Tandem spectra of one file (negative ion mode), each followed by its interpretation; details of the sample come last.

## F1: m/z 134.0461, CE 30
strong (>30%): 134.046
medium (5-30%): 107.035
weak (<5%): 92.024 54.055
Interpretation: Likely formula C5H5N5 ([M-H]-, ion C5H4N5-). tR 4.6 min.
Peaks: m/z 134.046 precursor | m/z 107.035 C4H3N4- (HCN lost) | m/z 92.024 C4H2N3- (CH2N2 lost)
Possible structures for C5H5N5 [M-H]- (probability): Adenine, Nc1nc[nH]c2ncnc1-2: 32% | 1H-Pyrazolo[3,4-d]pyrimidin-4-amine, Nc1ncnc2[nH]ncc12: 8% | not listed: 60%

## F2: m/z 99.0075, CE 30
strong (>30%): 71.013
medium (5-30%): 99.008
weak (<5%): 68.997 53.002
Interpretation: Likely formula C4H4O3 ([M-H]-, ion C4H3O3-). tR 4.6 min.
Peaks: m/z 99.008 precursor | m/z 71.013 C3H3O2- (CO lost)
Possible structures for C4H4O3 [M-H]- (probability): 2-(hydroxymethylidene)propanedial, O=CC(C=O)=CO: 11% | O=CC=C(O)C=O (in silico): 6% | not listed: 83%

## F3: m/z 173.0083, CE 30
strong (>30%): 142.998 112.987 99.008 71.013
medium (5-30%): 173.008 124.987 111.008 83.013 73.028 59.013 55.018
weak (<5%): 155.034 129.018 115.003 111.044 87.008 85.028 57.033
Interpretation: C6H6O6, seen as [M-H]-. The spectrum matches Dehydroascorbic acid, O=C1OC(C(O)CO)C(=O)C1=O (MSI level 2). Class: Lactones. tR 4.6 min.
Peaks: m/z 173.008 precursor | m/z 142.998 C5H3O5- (CH2O lost) | m/z 129.018 C5H5O4- (CO2 lost) | m/z 115.003 C4H3O4- (C2H2O2 lost) | m/z 112.987 C4HO4- (*C1OC(=O)C(=O)C1=O) | m/z 111.008 C5H3O3- (CH2O3 lost) | m/z 99.008 C4H3O3- (C2H2O3 lost) | m/z 87.008 C3H3O3- (C3H2O3 lost) | m/z 85.028 C4H5O2- (C2O4 lost) | m/z 83.013 C4H3O2- (C2H2O4 lost) | m/z 73.028 C3H5O2- (C3O4 lost) | m/z 71.013 C3H3O2- | m/z 59.013 C2H3O2- acetate or sugar cross-ring ion | m/z 57.033 C3H5O- | m/z 55.018 C3H3O-

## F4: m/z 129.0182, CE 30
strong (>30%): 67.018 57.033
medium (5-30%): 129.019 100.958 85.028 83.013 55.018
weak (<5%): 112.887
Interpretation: Ion formula C5H5O4-; adduct and structure open. tR 4.6 min.
Peaks: m/z 129.019 precursor | m/z 85.028 C4H5O2- (CO2 lost) | m/z 83.013 C4H3O2- (CH2O2 lost) | m/z 67.018 C4H3O- (CH2O3 lost) | m/z 57.033 C3H5O- (C2O3 lost) | m/z 55.018 C3H3O- (C2H2O3 lost)

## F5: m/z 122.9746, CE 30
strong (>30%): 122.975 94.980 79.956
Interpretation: Likely formula C2H4O4S ([M-H]-, ion C2H3O4S-). Class: Organic sulfonic acids and derivatives. tR 4.6 min.
Peaks: m/z 122.975 precursor | m/z 94.980 CH3O3S- (CO lost)
Possible structures for C2H4O4S [M-H]- (probability): Sulfoacetaldehyde, O=CCS(=O)(=O)O: 39% | oxirane-2-sulfonic acid, O=S(=O)(O)C1CO1: 4% | not listed: 57%

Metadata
Organism: Arabidopsis thaliana
Mass spectrometer: Thermo Q Exactive HF hybrid Orbitrap
Preparation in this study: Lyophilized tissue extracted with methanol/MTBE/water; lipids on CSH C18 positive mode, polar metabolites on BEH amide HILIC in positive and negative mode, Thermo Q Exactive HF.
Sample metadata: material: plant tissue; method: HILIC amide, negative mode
Title: Arabidopsis Nit1 knockout metabolomics
